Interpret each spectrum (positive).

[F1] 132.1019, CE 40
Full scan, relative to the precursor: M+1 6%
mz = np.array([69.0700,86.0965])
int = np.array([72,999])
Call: Ion C6H14NO2+, likely [M+H]+ of C6H13NO2; structure open. RT 17.9 min.
Structure candidates for C6H13NO2 [M+H]+, most likely first: Leucine, CC(C)CC(N)C(=O)O, p=0.27; Isoleucine, CCC(C)C(N)C(=O)O, p=0.07; Norleucine, CCCCC(N)C(=O)O, p=0.03; something else, p=0.63
Annotated peaks: m/z 86.0965 C5H12N+ (CH2O2 lost); m/z 69.0700 C5H9+ (CH5NO2 lost)

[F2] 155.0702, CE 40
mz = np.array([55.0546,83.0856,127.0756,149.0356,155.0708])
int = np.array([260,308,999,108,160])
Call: Composition C8H11O3+; not identified further. RT 17.8 min.
Structure candidates for C8H10O3 [M+H]+, most likely first: 3-but-2-en-2-yloxolane-2,5-dione, CC=C(C)C1CC(=O)OC1=O, p=0.11; 4-(1-methylcyclopropyl)-4-oxobut-2-enoic acid, CC1(C(=O)C=CC(=O)O)CC1, p=0.06; 4-acetyl-5-oxohex-3-enal, CC(=O)C(=CCC=O)C(C)=O, p=0.06; something else, p=0.77
Annotated peaks: m/z 155.0708 C8H11O3+ (precursor); m/z 127.0756 C7H11O2+ (CO lost); m/z 83.0856 C6H11+ (C2O3 lost); m/z 55.0546 C4H7+

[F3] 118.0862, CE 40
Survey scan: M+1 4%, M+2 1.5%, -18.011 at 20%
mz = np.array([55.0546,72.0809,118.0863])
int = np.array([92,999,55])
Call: Composition C5H12NO2+; not identified further. Likely class: Carboxylic acids and derivatives. RT 18.0 min.
Annotated peaks: m/z 118.0863 C5H12NO2+ (precursor); m/z 72.0809 C4H10N+ (CH2O2 lost); m/z 55.0546 C4H7+ (CH5NO2 lost)

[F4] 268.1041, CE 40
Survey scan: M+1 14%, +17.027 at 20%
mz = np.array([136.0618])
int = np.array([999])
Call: Composition C10H14N5O4+; not identified further. RT 17.8 min.
Structure candidates for C10H13N5O4 [M+H]+, most likely first: Adenosine, Nc1ncnc2c1ncn2C1OC(CO)C(O)C1O, p=0.30; 2-(hydroxymethyl)-5-(2-imino-1H-purin-9-yl)oxolane-3,4-diol, N=c1nc2c(c[nH]1)ncn2C1OC(CO)C(O)C1O, p=0.06; Nc1nncc2c1ncn2C1OC(CO)C(O)C1O, p=0.03; something else, p=0.61
Annotated peaks: m/z 136.0618 C5H6N5+

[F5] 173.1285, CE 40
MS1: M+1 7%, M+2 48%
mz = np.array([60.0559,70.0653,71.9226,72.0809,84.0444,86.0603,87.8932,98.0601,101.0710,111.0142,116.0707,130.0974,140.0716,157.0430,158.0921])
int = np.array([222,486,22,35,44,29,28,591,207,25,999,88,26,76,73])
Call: Composition C8H17N2O2+; not identified further. RT 18.5 min.
Annotated peaks: m/z 116.0707 C5H10NO2+ (C3H7N lost); m/z 101.0710 C4H9N2O+ (C4H8O lost); m/z 98.0601 C5H8NO+ (C3H9NO lost); m/z 84.0444 C4H6NO+ (C4H11NO lost); m/z 70.0653 C4H8N+

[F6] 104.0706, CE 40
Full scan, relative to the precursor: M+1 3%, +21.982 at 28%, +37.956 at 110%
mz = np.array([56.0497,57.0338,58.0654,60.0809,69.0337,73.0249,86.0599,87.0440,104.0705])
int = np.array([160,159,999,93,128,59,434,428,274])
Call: Ion C4H10NO2+, likely [M+H]+ of C4H9NO2; structure open. RT 18.3 min.
Annotated peaks: m/z 104.0705 C4H10NO2+ (precursor); m/z 87.0440 C4H7O2+ (NH3 lost); m/z 86.0599 C4H8NO+ (H2O lost); m/z 69.0337 C4H5O+ (H2O + NH3 lost); m/z 60.0809 C3H10N+ (CO2 lost); m/z 58.0654 C3H8N+ (CH2O2 lost); m/z 57.0338 C3H5O+ (CH5NO lost); m/z 56.0497 C3H6N+ (CH4O2 lost)

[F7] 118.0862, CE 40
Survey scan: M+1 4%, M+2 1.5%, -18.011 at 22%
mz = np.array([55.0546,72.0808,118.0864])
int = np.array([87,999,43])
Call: Composition C5H12NO2+; not identified further. RT 18.4 min.
Annotated peaks: m/z 118.0864 C5H12NO2+ (precursor); m/z 72.0808 C4H10N+ (CH2O2 lost); m/z 55.0546 C4H7+ (CH5NO2 lost)

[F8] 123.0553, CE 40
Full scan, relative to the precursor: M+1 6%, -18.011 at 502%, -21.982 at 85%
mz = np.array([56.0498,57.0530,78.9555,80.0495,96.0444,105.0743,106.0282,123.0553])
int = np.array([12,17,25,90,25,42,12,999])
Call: C6H6N2O, seen as [M+H]+; assigned to Nicotinamide, NC(=O)c1cccnc1. RT 18.5 min.
Structure candidates for C6H6N2O [M+H]+, most likely first: Nicotinamide, NC(=O)c1cccnc1, p=0.91; something else, p=0.09
Annotated peaks: m/z 123.0553 C6H7N2O+ (precursor); m/z 106.0282 C6H4NO+ (NH3 lost); m/z 96.0444 C5H6NO+ (HCN lost); m/z 80.0495 C5H6N+ (HNCO lost); m/z 56.0498 C3H6N+ (C3HNO lost)

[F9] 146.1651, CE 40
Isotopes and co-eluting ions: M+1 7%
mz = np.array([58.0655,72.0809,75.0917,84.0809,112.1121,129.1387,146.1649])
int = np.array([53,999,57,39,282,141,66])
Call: Neutral formula C7H19N3 ([M+H]+); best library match spermidine, SMILES NCCCCNCCCN. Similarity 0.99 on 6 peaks. RT 18.3 min.
Annotated peaks: m/z 146.1649 C7H20N3+ (precursor); m/z 129.1387 C7H17N2+ (NH3 lost); m/z 75.0917 C3H11N2+ (C4H9N lost); m/z 72.0809 C4H10N+ (C3H10N2 lost); m/z 58.0655 C3H8N+ (C4H12N2 lost)

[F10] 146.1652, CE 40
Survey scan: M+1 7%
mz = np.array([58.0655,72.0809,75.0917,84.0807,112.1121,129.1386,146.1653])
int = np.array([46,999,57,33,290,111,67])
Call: C7H19N3, seen as [M+H]+. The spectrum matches spermidine, C(CCCN)NCCCN (MSI level 2). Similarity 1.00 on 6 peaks. RT 18.5 min.
Annotated peaks: m/z 146.1653 C7H20N3+ (precursor); m/z 129.1386 C7H17N2+ (NH3 lost); m/z 75.0917 C3H11N2+ (C4H9N lost); m/z 72.0809 C4H10N+ (C3H10N2 lost); m/z 58.0655 C3H8N+ (C4H12N2 lost)

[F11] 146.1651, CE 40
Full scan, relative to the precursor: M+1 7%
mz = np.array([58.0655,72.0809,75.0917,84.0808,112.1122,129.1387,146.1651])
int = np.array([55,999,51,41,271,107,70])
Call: spermidine, C7H19N3, [M+H]+, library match (level 2). SMILES NCCCNCCCCN. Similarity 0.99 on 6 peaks. RT 18.1 min.
Annotated peaks: m/z 146.1651 C7H20N3+ (precursor); m/z 129.1387 C7H17N2+ (NH3 lost); m/z 75.0917 C3H11N2+ (C4H9N lost); m/z 72.0809 C4H10N+ (C3H10N2 lost); m/z 58.0655 C3H8N+ (C4H12N2 lost)

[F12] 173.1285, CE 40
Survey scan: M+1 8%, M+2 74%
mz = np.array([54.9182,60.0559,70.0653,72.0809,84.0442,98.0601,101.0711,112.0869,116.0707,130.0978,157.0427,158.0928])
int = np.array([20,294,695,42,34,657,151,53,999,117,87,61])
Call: Composition C8H17N2O2+; not identified further. RT 18.1 min.
Annotated peaks: m/z 116.0707 C5H10NO2+ (C3H7N lost); m/z 101.0711 C4H9N2O+ (C4H8O lost); m/z 98.0601 C5H8NO+ (C3H9NO lost); m/z 72.0809 C4H10N+; m/z 70.0653 C4H8N+

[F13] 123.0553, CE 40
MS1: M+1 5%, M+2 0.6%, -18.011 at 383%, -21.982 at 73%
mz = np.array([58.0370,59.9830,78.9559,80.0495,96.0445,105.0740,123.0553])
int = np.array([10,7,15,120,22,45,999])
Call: C6H6N2O, seen as [M+H]+; assigned to Nicotinamide, NC(=O)c1cccnc1. RT 18.1 min.
Structure candidates for C6H6N2O [M+H]+, most likely first: Nicotinamide, NC(=O)c1cccnc1, p=0.91; something else, p=0.09
Annotated peaks: m/z 123.0553 C6H7N2O+ (precursor); m/z 96.0445 C5H6NO+ (HCN lost); m/z 80.0495 C5H6N+ (HNCO lost)

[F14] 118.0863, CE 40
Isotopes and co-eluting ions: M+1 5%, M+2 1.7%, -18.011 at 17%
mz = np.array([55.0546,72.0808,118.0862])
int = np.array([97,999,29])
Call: Composition C5H12NO2+; not identified further. RT 17.8 min.
Annotated peaks: m/z 118.0862 C5H12NO2+ (precursor); m/z 72.0808 C4H10N+ (CH2O2 lost); m/z 55.0546 C4H7+ (CH5NO2 lost)

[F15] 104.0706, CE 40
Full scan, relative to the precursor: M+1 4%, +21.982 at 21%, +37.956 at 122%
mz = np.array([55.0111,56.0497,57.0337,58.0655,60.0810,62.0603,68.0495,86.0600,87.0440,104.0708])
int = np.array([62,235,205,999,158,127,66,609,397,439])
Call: Ion C4H10NO2+, likely [M+H]+ of C4H9NO2; structure open. RT 17.9 min.
Annotated peaks: m/z 104.0708 C4H10NO2+ (precursor); m/z 87.0440 C4H7O2+ (NH3 lost); m/z 86.0600 C4H8NO+ (H2O lost); m/z 68.0495 C4H6N+ (2 H2O lost); m/z 62.0603 C2H8NO+ (C2H2O lost); m/z 60.0810 C3H10N+ (CO2 lost); m/z 58.0655 C3H8N+ (CH2O2 lost); m/z 57.0337 C3H5O+ (CH5NO lost); m/z 56.0497 C3H6N+ (CH4O2 lost)

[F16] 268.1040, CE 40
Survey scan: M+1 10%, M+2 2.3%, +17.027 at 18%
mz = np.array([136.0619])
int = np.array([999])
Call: Composition C10H14N5O4+; not identified further. RT 18.4 min.
Structure candidates for C10H13N5O4 [M+H]+, most likely first: Adenosine, Nc1ncnc2c1ncn2C1OC(CO)C(O)C1O, p=0.30; 2-(hydroxymethyl)-5-(2-imino-1H-purin-9-yl)oxolane-3,4-diol, N=c1nc2c(c[nH]1)ncn2C1OC(CO)C(O)C1O, p=0.04; something else, p=0.66
Annotated peaks: m/z 136.0619 C5H6N5+

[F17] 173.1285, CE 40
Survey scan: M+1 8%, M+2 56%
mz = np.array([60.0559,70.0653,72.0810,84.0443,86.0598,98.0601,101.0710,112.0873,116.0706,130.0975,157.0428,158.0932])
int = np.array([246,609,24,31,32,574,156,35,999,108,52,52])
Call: Composition C8H17N2O2+; not identified further. RT 18.3 min.
Annotated peaks: m/z 116.0706 C5H10NO2+ (C3H7N lost); m/z 101.0710 C4H9N2O+ (C4H8O lost); m/z 98.0601 C5H8NO+ (C3H9NO lost); m/z 70.0653 C4H8N+

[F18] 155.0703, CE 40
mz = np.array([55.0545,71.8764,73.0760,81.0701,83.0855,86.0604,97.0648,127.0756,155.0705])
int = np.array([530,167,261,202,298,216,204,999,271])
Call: Composition C8H11O3+; not identified further. RT 18.2 min.
Annotated peaks: m/z 155.0705 C8H11O3+ (precursor); m/z 127.0756 C7H11O2+ (CO lost); m/z 97.0648 C6H9O+ (C2H2O2 lost); m/z 83.0855 C6H11+ (C2O3 lost); m/z 81.0701 C6H9+ (C2H2O3 lost); m/z 55.0545 C4H7+

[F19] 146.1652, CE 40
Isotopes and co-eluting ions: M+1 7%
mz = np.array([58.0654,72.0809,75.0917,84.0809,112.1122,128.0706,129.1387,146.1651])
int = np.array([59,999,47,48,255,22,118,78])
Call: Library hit: spermidine; C7H19N3; [M+H]+; NCCCCNCCCN. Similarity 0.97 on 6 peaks. RT 17.7 min.
Annotated peaks: m/z 146.1651 C7H20N3+ (precursor); m/z 129.1387 C7H17N2+ (NH3 lost); m/z 75.0917 C3H11N2+ (C4H9N lost); m/z 72.0809 C4H10N+ (C3H10N2 lost); m/z 58.0654 C3H8N+ (C4H12N2 lost)

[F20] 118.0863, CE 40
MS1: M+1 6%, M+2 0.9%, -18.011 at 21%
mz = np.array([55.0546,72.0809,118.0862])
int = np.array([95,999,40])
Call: Composition C5H12NO2+; not identified further. RT 18.2 min.
Annotated peaks: m/z 118.0862 C5H12NO2+ (precursor); m/z 72.0809 C4H10N+ (CH2O2 lost); m/z 55.0546 C4H7+ (CH5NO2 lost)

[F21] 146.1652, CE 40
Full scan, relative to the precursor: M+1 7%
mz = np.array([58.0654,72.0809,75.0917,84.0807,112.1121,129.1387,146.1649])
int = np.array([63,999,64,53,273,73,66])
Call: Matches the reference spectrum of spermidine. Formula C7H19N3, ion [M+H]+, structure C(CCN)CNCCCN. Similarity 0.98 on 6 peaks. RT 17.9 min.
Annotated peaks: m/z 146.1649 C7H20N3+ (precursor); m/z 129.1387 C7H17N2+ (NH3 lost); m/z 75.0917 C3H11N2+ (C4H9N lost); m/z 72.0809 C4H10N+ (C3H10N2 lost); m/z 58.0654 C3H8N+ (C4H12N2 lost)

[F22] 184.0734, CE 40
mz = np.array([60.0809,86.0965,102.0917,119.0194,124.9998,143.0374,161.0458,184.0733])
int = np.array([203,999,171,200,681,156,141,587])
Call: Composition C5H15NO4P+; not identified further. RT 18.4 min.
Annotated peaks: m/z 184.0733 C5H15NO4P+ (precursor); m/z 124.9998 C2H6O4P+ (C3H9N lost); m/z 102.0917 C5H12NO+ (H3O3P lost); m/z 86.0965 C5H12N+ (H3PO4 lost); m/z 60.0809 C3H10N+

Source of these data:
Sample origin: Mus musculus
Acquired on: Thermo Q Exactive Plus Orbitrap
Treatment: untreated
Genotype: wild type
Material: bone marrow-derived macrophages
This injection: chromatography: HILIC; XBridge Amide (100 x 4.6mm, 3.5um)
Data set: Apolipoprotein E suppresses hyperlipidemia-driven hematopoiesis & inflammation by controlling mitochondrial metabolism
